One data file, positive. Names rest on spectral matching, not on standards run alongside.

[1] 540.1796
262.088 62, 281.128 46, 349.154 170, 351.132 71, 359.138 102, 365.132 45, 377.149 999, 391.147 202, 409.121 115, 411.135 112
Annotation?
Ion C27H30N3O7S+, likely [M+H]+ of C27H29N3O7S; structure open. Confidence 0.92. Elutes at 2311 s.
Annotated peaks: m/z 411.135 C22H23N2O4S+ (C5H7NO3 lost); m/z 377.149 C22H21N2O4+ (C5H9NO3S lost); m/z 359.138 C22H19N2O3+ (C5H11NO4S lost); m/z 351.132 C20H19N2O4+ (C7H11NO3S lost); m/z 349.154 C21H21N2O3+ (C6H9NO4S lost); m/z 281.128 C17H17N2O2+; m/z 262.088 C14H16NO2S+

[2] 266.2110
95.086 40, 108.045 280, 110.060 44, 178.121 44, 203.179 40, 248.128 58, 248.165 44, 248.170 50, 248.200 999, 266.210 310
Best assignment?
Ion C16H28NO2+, likely [M+H]+ of C16H27NO2; structure open. Confidence 0.76. Elutes at 2312 s.
Annotated peaks: m/z 266.210 C16H28NO2+ precursor; m/z 248.200 C16H26NO+ (H2O lost); m/z 178.121 C11H16NO+ (C5H12O lost); m/z 110.060 C6H8NO+ (C10H20O lost); m/z 108.045 C6H6NO+ (C10H22O lost)

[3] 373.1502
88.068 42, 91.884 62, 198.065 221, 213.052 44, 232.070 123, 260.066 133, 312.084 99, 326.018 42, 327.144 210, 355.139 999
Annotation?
Ion C18H21N4O5+, likely [M+H]+ of C18H20N4O5; structure open. Likely class: Carboxylic acids and derivatives. Confidence 0.93. Elutes at 2308 s.
Annotated peaks: m/z 355.139 C18H19N4O4+ (H2O lost); m/z 327.144 C17H19N4O3+ (CH2O2 lost); m/z 312.084 C17H14NO5+ (CH7N3 lost); m/z 260.066 C12H10N3O4+ (C6H11NO lost); m/z 232.070 C11H10N3O3+ (C7H11NO2 lost); m/z 198.065 C11H8N3O+ (C7H13NO4 lost)

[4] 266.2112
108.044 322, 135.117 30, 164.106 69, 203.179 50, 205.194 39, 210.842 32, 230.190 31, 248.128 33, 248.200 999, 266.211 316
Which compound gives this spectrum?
Ion C16H28NO2+, likely [M+H]+ of C16H27NO2; structure open. Confidence 0.77. Elutes at 2305 s.
Annotated peaks: m/z 266.211 C16H28NO2+ precursor; m/z 248.200 C16H26NO+ (H2O lost); m/z 203.179 C15H23+ (CH5NO2 lost); m/z 164.106 C10H14NO+ (C6H14O lost); m/z 108.044 C6H6NO+ (C10H22O lost)

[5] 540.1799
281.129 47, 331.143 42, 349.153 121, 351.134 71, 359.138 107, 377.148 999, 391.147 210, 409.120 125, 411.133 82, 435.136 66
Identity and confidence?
Ion C27H30N3O7S+, likely [M+H]+ of C27H29N3O7S; structure open. Confidence 0.93. Elutes at 2313 s.
Annotated peaks: m/z 377.148 C22H21N2O4+ (C5H9NO3S lost); m/z 359.138 C22H19N2O3+ (C5H11NO4S lost); m/z 349.153 C21H21N2O3+ (C6H9NO4S lost); m/z 331.143 C21H19N2O2+

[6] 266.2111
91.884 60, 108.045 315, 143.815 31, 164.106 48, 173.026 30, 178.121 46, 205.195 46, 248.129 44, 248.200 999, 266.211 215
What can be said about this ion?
Ion C16H28NO2+, likely [M+H]+ of C16H27NO2; structure open. Confidence 0.76. Elutes at 2304 s.
Annotated peaks: m/z 266.211 C16H28NO2+ precursor; m/z 248.200 C16H26NO+ (H2O lost); m/z 205.195 C15H25+ (CH3NO2 lost); m/z 178.121 C11H16NO+ (C5H12O lost); m/z 164.106 C10H14NO+ (C6H14O lost); m/z 108.045 C6H6NO+ (C10H22O lost)

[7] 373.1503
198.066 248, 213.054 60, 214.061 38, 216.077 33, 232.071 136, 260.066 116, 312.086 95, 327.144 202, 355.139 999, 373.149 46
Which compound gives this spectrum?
Ion C18H21N4O5+, likely [M+H]+ of C18H20N4O5; structure open. Likely class: Carboxylic acids and derivatives. Confidence 0.94. Elutes at 2306 s.
Annotated peaks: m/z 373.149 C18H21N4O5+ precursor; m/z 355.139 C18H19N4O4+ (H2O lost); m/z 327.144 C17H19N4O3+ (CH2O2 lost); m/z 312.086 C17H14NO5+ (CH7N3 lost); m/z 260.066 C12H10N3O4+ (C6H11NO lost); m/z 232.071 C11H10N3O3+ (C7H11NO2 lost); m/z 213.054 C13H9O3+ (C5H12N4O2 lost); m/z 198.066 C11H8N3O+ (C7H13NO4 lost)

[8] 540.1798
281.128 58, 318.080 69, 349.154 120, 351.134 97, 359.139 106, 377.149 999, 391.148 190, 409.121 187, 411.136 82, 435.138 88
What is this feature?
Ion C27H30N3O7S+, likely [M+H]+ of C27H29N3O7S; structure open. Confidence 0.92. Elutes at 2310 s.
Annotated peaks: m/z 435.138 C24H23N2O4S+ (C3H7NO3 lost); m/z 411.136 C22H23N2O4S+ (C5H7NO3 lost); m/z 377.149 C22H21N2O4+ (C5H9NO3S lost); m/z 318.080 C16H16NO4S+; m/z 281.128 C17H17N2O2+

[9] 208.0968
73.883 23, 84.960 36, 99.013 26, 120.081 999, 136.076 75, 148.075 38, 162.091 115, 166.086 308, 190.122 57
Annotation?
The ion is C11H14NO3+. Confidence 1.00. Elutes at 2308 s.
Annotated peaks: m/z 166.086 C9H12NO2+ (C2H2O lost); m/z 162.091 C10H12NO+ (CH2O2 lost); m/z 136.076 C8H10NO+ (C3H4O2 lost); m/z 120.081 C8H10N+ (C3H4O3 lost)

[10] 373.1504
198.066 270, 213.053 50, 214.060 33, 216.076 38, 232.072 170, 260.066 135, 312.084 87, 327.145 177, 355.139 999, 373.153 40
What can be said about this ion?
Ion C18H21N4O5+, likely [M+H]+ of C18H20N4O5; structure open. Likely class: Carboxylic acids and derivatives. Confidence 0.94. Elutes at 2305 s.
Annotated peaks: m/z 373.153 C18H21N4O5+ precursor; m/z 355.139 C18H19N4O4+ (H2O lost); m/z 327.145 C17H19N4O3+ (CH2O2 lost); m/z 312.084 C17H14NO5+ (CH7N3 lost); m/z 260.066 C12H10N3O4+ (C6H11NO lost); m/z 232.072 C11H10N3O3+ (C7H11NO2 lost); m/z 198.066 C11H8N3O+ (C7H13NO4 lost)

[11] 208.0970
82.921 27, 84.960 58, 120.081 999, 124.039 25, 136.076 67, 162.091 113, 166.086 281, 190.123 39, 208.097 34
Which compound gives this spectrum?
The ion is C11H14NO3+. Likely class: Carboxylic acids and derivatives. Confidence 1.00. Elutes at 2309 s.
Annotated peaks: m/z 208.097 C11H14NO3+ precursor; m/z 166.086 C9H12NO2+ (C2H2O lost); m/z 162.091 C10H12NO+ (CH2O2 lost); m/z 136.076 C8H10NO+ (C3H4O2 lost); m/z 120.081 C8H10N+ (C3H4O3 lost)

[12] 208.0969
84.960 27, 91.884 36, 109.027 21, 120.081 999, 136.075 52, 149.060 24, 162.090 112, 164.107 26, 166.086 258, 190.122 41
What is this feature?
[M+H]+ of N-acetylphenylalanine (C11H13NO3); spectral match. C(C)(=O)NC(Cc1ccccc1)C(=O)O. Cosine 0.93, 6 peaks. Elutes at 2311 s.
Annotated peaks: m/z 166.086 C9H12NO2+ (C2H2O lost); m/z 162.090 C10H12NO+ (CH2O2 lost); m/z 149.060 C9H9O2+ (C2H5NO lost); m/z 120.081 C8H10N+ phenylalanine immonium

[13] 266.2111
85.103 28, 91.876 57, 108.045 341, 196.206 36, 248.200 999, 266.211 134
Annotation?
Ion C16H28NO2+, likely [M+H]+ of C16H27NO2; structure open. Confidence 0.79. Elutes at 2300 s.
Annotated peaks: m/z 266.211 C16H28NO2+ precursor; m/z 248.200 C16H26NO+ (H2O lost); m/z 108.045 C6H6NO+ (C10H22O lost)

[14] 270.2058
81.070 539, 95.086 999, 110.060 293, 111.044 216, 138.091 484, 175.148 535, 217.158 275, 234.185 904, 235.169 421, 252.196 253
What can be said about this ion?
The ion is C15H28NO3+. Confidence 1.00. Elutes at 2303 s.
Annotated peaks: m/z 252.196 C15H26NO2+ (H2O lost); m/z 235.169 C15H23O2+ (H2O + NH3 lost); m/z 234.185 C15H24NO+ (2 H2O lost); m/z 217.158 C15H21O+ (2 H2O + NH3 lost); m/z 175.148 C13H19+ (C2H9NO3 lost); m/z 138.091 C8H12NO+ (C7H16O2 lost); m/z 111.044 C6H7O2+ (C9H21NO lost); m/z 110.060 C6H8NO+ (C9H20O2 lost); m/z 95.086 C7H11+ (C8H17NO3 lost); m/z 81.070 C6H9+ (C9H19NO3 lost)

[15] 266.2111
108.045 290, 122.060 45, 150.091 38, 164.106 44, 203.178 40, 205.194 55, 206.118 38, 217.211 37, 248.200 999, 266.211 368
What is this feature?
Ion C16H28NO2+, likely [M+H]+ of C16H27NO2; structure open. Confidence 0.76. Elutes at 2306 s.
Annotated peaks: m/z 266.211 C16H28NO2+ precursor; m/z 248.200 C16H26NO+ (H2O lost); m/z 205.194 C15H25+ (CH3NO2 lost); m/z 164.106 C10H14NO+ (C6H14O lost); m/z 122.060 C7H8NO+ (C9H20O lost); m/z 108.045 C6H6NO+ (C10H22O lost)

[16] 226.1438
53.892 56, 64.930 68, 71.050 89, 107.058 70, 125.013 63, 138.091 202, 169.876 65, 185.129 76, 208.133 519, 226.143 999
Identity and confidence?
Ion C12H20NO3+, likely [M+H]+ of C12H19NO3; structure open. Confidence 0.93. Elutes at 2311 s.
Annotated peaks: m/z 226.143 C12H20NO3+ precursor; m/z 208.133 C12H18NO2+ (H2O lost); m/z 138.091 C8H12NO+ (C4H8O2 lost); m/z 71.050 C4H7O+ (C8H13NO2 lost)

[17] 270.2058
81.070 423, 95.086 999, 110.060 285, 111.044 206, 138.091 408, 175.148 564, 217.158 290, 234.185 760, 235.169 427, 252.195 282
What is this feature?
The ion is C15H28NO3+. Confidence 1.00. Elutes at 2301 s.
Annotated peaks: m/z 252.195 C15H26NO2+ (H2O lost); m/z 235.169 C15H23O2+ (H2O + NH3 lost); m/z 234.185 C15H24NO+ (2 H2O lost); m/z 217.158 C15H21O+ (2 H2O + NH3 lost); m/z 175.148 C13H19+ (C2H9NO3 lost); m/z 138.091 C8H12NO+ (C7H16O2 lost); m/z 111.044 C6H7O2+ (C9H21NO lost); m/z 110.060 C6H8NO+ (C9H20O2 lost); m/z 95.086 C7H11+ (C8H17NO3 lost); m/z 81.070 C6H9+ (C9H19NO3 lost)

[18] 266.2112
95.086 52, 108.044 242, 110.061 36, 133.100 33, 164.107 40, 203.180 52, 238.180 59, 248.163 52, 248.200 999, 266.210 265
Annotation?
Ion C16H28NO2+, likely [M+H]+ of C16H27NO2; structure open. Confidence 0.77. Elutes at 2313 s.
Annotated peaks: m/z 266.210 C16H28NO2+ precursor; m/z 248.200 C16H26NO+ (H2O lost); m/z 238.180 C14H24NO2+ (C2H4 lost); m/z 203.180 C15H23+ (CH5NO2 lost); m/z 164.107 C10H14NO+ (C6H14O lost); m/z 108.044 C6H6NO+ (C10H22O lost); m/z 95.086 C7H11+ (C9H17NO2 lost)

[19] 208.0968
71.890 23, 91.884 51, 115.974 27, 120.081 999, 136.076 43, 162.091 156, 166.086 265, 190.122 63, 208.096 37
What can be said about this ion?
The ion is C11H14NO3+. Likely class: Carboxylic acids and derivatives. Confidence 1.00. Elutes at 2312 s.
Annotated peaks: m/z 208.096 C11H14NO3+ precursor; m/z 166.086 C9H12NO2+ (C2H2O lost); m/z 162.091 C10H12NO+ (CH2O2 lost); m/z 136.076 C8H10NO+ (C3H4O2 lost); m/z 120.081 C8H10N+ (C3H4O3 lost)

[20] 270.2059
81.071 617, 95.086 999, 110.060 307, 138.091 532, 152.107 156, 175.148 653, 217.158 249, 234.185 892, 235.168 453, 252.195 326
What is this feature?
The ion is C15H28NO3+. Confidence 1.00. Elutes at 2310 s.
Annotated peaks: m/z 252.195 C15H26NO2+ (H2O lost); m/z 235.168 C15H23O2+ (H2O + NH3 lost); m/z 234.185 C15H24NO+ (2 H2O lost); m/z 217.158 C15H21O+ (2 H2O + NH3 lost); m/z 175.148 C13H19+ (C2H9NO3 lost); m/z 152.107 C9H14NO+ (C6H14O2 lost); m/z 138.091 C8H12NO+ (C7H16O2 lost); m/z 110.060 C6H8NO+ (C9H20O2 lost); m/z 95.086 C7H11+ (C8H17NO3 lost); m/z 81.071 C6H9+ (C9H19NO3 lost)

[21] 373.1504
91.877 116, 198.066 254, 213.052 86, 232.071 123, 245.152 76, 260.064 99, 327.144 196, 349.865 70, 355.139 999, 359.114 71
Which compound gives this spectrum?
Ion C18H21N4O5+, likely [M+H]+ of C18H20N4O5; structure open. Confidence 0.92. Elutes at 2309 s.
Annotated peaks: m/z 355.139 C18H19N4O4+ (H2O lost); m/z 327.144 C17H19N4O3+ (CH2O2 lost); m/z 260.064 C12H10N3O4+ (C6H11NO lost); m/z 245.152 C16H21O2+ (C2N4O3 lost); m/z 232.071 C11H10N3O3+ (C7H11NO2 lost); m/z 213.052 C8H9N2O5+ (C10H12N2 lost); m/z 198.066 C11H8N3O+ (C7H13NO4 lost)

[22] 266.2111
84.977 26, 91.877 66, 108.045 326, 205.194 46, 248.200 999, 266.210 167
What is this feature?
Ion C16H28NO2+, likely [M+H]+ of C16H27NO2; structure open. Confidence 0.79. Elutes at 2301 s.
Annotated peaks: m/z 266.210 C16H28NO2+ precursor; m/z 248.200 C16H26NO+ (H2O lost); m/z 205.194 C15H25+ (CH3NO2 lost); m/z 108.045 C6H6NO+ (C10H22O lost)

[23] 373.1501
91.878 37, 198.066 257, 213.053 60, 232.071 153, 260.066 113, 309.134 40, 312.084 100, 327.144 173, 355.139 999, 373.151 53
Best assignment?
Ion C18H21N4O5+, likely [M+H]+ of C18H20N4O5; structure open. Likely class: Carboxylic acids and derivatives. Confidence 0.94. Elutes at 2301 s.
Annotated peaks: m/z 373.151 C18H21N4O5+ precursor; m/z 355.139 C18H19N4O4+ (H2O lost); m/z 327.144 C17H19N4O3+ (CH2O2 lost); m/z 312.084 C17H14NO5+ (CH7N3 lost); m/z 309.134 C17H17N4O2+ (CH2O2 + H2O lost); m/z 260.066 C12H10N3O4+ (C6H11NO lost); m/z 232.071 C11H10N3O3+ (C7H11NO2 lost); m/z 198.066 C11H8N3O+ (C7H13NO4 lost)

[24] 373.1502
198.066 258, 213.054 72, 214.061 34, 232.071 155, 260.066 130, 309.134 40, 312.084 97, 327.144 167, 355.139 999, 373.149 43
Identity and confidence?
Ion C18H21N4O5+, likely [M+H]+ of C18H20N4O5; structure open. Confidence 0.94. Elutes at 2303 s.
Annotated peaks: m/z 373.149 C18H21N4O5+ precursor; m/z 355.139 C18H19N4O4+ (H2O lost); m/z 327.144 C17H19N4O3+ (CH2O2 lost); m/z 312.084 C17H14NO5+ (CH7N3 lost); m/z 309.134 C17H17N4O2+ (CH2O2 + H2O lost); m/z 260.066 C12H10N3O4+ (C6H11NO lost); m/z 232.071 C11H10N3O3+ (C7H11NO2 lost); m/z 213.054 C13H9O3+ (C5H12N4O2 lost); m/z 198.066 C11H8N3O+ (C7H13NO4 lost)

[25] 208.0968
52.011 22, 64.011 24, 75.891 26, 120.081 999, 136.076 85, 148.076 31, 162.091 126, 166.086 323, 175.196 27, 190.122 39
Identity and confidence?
The ion is C11H14NO3+. Confidence 1.00. Elutes at 2306 s.
Annotated peaks: m/z 166.086 C9H12NO2+ (C2H2O lost); m/z 162.091 C10H12NO+ (CH2O2 lost); m/z 136.076 C8H10NO+ (C3H4O2 lost); m/z 120.081 C8H10N+ (C3H4O3 lost)

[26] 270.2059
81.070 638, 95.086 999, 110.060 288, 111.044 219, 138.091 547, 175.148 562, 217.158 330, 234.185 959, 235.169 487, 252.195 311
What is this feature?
The ion is C15H28NO3+. Confidence 1.00. Elutes at 2307 s.
Annotated peaks: m/z 252.195 C15H26NO2+ (H2O lost); m/z 235.169 C15H23O2+ (H2O + NH3 lost); m/z 234.185 C15H24NO+ (2 H2O lost); m/z 217.158 C15H21O+ (2 H2O + NH3 lost); m/z 175.148 C13H19+ (C2H9NO3 lost); m/z 138.091 C8H12NO+ (C7H16O2 lost); m/z 111.044 C6H7O2+ (C9H21NO lost); m/z 110.060 C6H8NO+ (C9H20O2 lost); m/z 95.086 C7H11+ (C8H17NO3 lost); m/z 81.070 C6H9+ (C9H19NO3 lost)

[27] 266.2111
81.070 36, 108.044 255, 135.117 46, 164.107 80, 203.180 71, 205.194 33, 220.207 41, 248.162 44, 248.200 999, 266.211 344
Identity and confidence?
Ion C16H28NO2+, likely [M+H]+ of C16H27NO2; structure open. Confidence 0.76. Elutes at 2309 s.
Annotated peaks: m/z 266.211 C16H28NO2+ precursor; m/z 248.200 C16H26NO+ (H2O lost); m/z 220.207 C15H26N+ (CH2O2 lost); m/z 203.180 C15H23+ (CH5NO2 lost); m/z 164.107 C10H14NO+ (C6H14O lost); m/z 135.117 C10H15+ (C6H13NO2 lost); m/z 108.044 C6H6NO+ (C10H22O lost)

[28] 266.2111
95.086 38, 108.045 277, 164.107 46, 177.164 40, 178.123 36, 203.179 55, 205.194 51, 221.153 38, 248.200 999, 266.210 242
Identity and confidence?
Ion C16H28NO2+, likely [M+H]+ of C16H27NO2; structure open. Confidence 0.76. Elutes at 2308 s.
Annotated peaks: m/z 266.210 C16H28NO2+ precursor; m/z 248.200 C16H26NO+ (H2O lost); m/z 205.194 C15H25+ (CH3NO2 lost); m/z 203.179 C15H23+ (CH5NO2 lost); m/z 164.107 C10H14NO+ (C6H14O lost); m/z 108.045 C6H6NO+ (C10H22O lost)

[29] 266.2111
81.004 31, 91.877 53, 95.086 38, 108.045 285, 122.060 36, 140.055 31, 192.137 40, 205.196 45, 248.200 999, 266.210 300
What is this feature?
Ion C16H28NO2+, likely [M+H]+ of C16H27NO2; structure open. Confidence 0.76. Elutes at 2310 s.
Annotated peaks: m/z 266.210 C16H28NO2+ precursor; m/z 248.200 C16H26NO+ (H2O lost); m/z 205.196 C15H25+ (CH3NO2 lost); m/z 192.137 C12H18NO+ (C4H10O lost); m/z 108.045 C6H6NO+ (C10H22O lost)

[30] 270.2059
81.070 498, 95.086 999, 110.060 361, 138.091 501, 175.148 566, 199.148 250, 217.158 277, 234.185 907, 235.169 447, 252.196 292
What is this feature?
The ion is C15H28NO3+. Confidence 1.00. Elutes at 2299 s.
Annotated peaks: m/z 252.196 C15H26NO2+ (H2O lost); m/z 235.169 C15H23O2+ (H2O + NH3 lost); m/z 234.185 C15H24NO+ (2 H2O lost); m/z 217.158 C15H21O+ (2 H2O + NH3 lost); m/z 199.148 C15H19+ (H9NO3 lost); m/z 175.148 C13H19+ (C2H9NO3 lost); m/z 138.091 C8H12NO+ (C7H16O2 lost); m/z 110.060 C6H8NO+ (C9H20O2 lost); m/z 95.086 C7H11+ (C8H17NO3 lost); m/z 81.070 C6H9+ (C9H19NO3 lost)

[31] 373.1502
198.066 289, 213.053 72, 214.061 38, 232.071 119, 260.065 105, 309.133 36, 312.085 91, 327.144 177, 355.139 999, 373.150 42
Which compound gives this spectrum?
Ion C18H21N4O5+, likely [M+H]+ of C18H20N4O5; structure open. Confidence 0.94. Elutes at 2300 s.
Annotated peaks: m/z 373.150 C18H21N4O5+ precursor; m/z 355.139 C18H19N4O4+ (H2O lost); m/z 327.144 C17H19N4O3+ (CH2O2 lost); m/z 312.085 C17H14NO5+ (CH7N3 lost); m/z 260.065 C12H10N3O4+ (C6H11NO lost); m/z 232.071 C11H10N3O3+ (C7H11NO2 lost); m/z 213.053 C13H9O3+ (C5H12N4O2 lost); m/z 198.066 C11H8N3O+ (C7H13NO4 lost)

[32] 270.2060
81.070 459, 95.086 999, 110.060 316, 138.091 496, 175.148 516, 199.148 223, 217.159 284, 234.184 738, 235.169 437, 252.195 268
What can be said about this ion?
The ion is C15H28NO3+. Confidence 1.00. Elutes at 2306 s.
Annotated peaks: m/z 252.195 C15H26NO2+ (H2O lost); m/z 235.169 C15H23O2+ (H2O + NH3 lost); m/z 234.184 C15H24NO+ (2 H2O lost); m/z 217.159 C15H21O+ (2 H2O + NH3 lost); m/z 199.148 C15H19+ (H9NO3 lost); m/z 175.148 C13H19+ (C2H9NO3 lost); m/z 138.091 C8H12NO+ (C7H16O2 lost); m/z 110.060 C6H8NO+ (C9H20O2 lost); m/z 95.086 C7H11+ (C8H17NO3 lost); m/z 81.070 C6H9+ (C9H19NO3 lost)

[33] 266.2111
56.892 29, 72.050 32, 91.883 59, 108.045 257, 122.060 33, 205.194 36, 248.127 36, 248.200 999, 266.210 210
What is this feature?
Ion C16H28NO2+, likely [M+H]+ of C16H27NO2; structure open. Confidence 0.76. Elutes at 2302 s.
Annotated peaks: m/z 266.210 C16H28NO2+ precursor; m/z 248.200 C16H26NO+ (H2O lost); m/z 108.045 C6H6NO+ (C10H22O lost)

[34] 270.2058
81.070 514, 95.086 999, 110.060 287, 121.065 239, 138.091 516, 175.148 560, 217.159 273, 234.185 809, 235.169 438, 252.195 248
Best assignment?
The ion is C15H28NO3+. Confidence 1.00. Elutes at 2305 s.
Annotated peaks: m/z 252.195 C15H26NO2+ (H2O lost); m/z 235.169 C15H23O2+ (H2O + NH3 lost); m/z 234.185 C15H24NO+ (2 H2O lost); m/z 217.159 C15H21O+ (2 H2O + NH3 lost); m/z 175.148 C13H19+ (C2H9NO3 lost); m/z 138.091 C8H12NO+ (C7H16O2 lost); m/z 121.065 C8H9O+ (C7H19NO2 lost); m/z 110.060 C6H8NO+ (C9H20O2 lost); m/z 95.086 C7H11+ (C8H17NO3 lost); m/z 81.070 C6H9+ (C9H19NO3 lost)

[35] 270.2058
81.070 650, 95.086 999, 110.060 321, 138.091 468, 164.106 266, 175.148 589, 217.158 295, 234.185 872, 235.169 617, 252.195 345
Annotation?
The ion is C15H28NO3+. Confidence 1.00. Elutes at 2309 s.
Annotated peaks: m/z 252.195 C15H26NO2+ (H2O lost); m/z 235.169 C15H23O2+ (H2O + NH3 lost); m/z 234.185 C15H24NO+ (2 H2O lost); m/z 217.158 C15H21O+ (2 H2O + NH3 lost); m/z 175.148 C13H19+ (C2H9NO3 lost); m/z 138.091 C8H12NO+ (C7H16O2 lost); m/z 110.060 C6H8NO+ (C9H20O2 lost); m/z 95.086 C7H11+ (C8H17NO3 lost); m/z 81.070 C6H9+ (C9H19NO3 lost)

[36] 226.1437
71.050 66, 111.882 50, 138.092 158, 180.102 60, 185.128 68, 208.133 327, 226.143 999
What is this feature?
Ion C12H20NO3+, likely [M+H]+ of C12H19NO3; structure open. Confidence 0.95. Elutes at 2307 s.
Annotated peaks: m/z 226.143 C12H20NO3+ precursor; m/z 208.133 C12H18NO2+ (H2O lost); m/z 180.102 C10H14NO2+ (C2H6O lost); m/z 138.092 C8H12NO+ (C4H8O2 lost); m/z 71.050 C4H7O+ (C8H13NO2 lost)

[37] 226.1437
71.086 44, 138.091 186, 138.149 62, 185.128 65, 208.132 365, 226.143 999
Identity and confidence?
Ion C12H20NO3+, likely [M+H]+ of C12H19NO3; structure open. Confidence 0.88. Elutes at 2308 s.
Annotated peaks: m/z 226.143 C12H20NO3+ precursor; m/z 208.132 C12H18NO2+ (H2O lost); m/z 138.091 C8H12NO+ (C4H8O2 lost); m/z 71.086 C5H11+ (C7H9NO3 lost)

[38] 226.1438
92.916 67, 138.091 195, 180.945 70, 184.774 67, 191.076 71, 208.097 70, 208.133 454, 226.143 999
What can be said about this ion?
Ion C12H20NO3+, likely [M+H]+ of C12H19NO3; structure open. Confidence 0.95. Elutes at 2309 s.
Annotated peaks: m/z 226.143 C12H20NO3+ precursor; m/z 208.133 C12H18NO2+ (H2O lost); m/z 138.091 C8H12NO+ (C4H8O2 lost)

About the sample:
Organism: Streptomyces coelicolor
Acquired on: Diones UltiMate 3000
Study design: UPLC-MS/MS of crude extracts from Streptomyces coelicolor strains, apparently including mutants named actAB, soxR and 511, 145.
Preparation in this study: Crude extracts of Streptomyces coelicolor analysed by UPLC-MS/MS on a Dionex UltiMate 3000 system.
Data set: Streptomyces data August 2019
Keywords: Streptomyces
MassIVE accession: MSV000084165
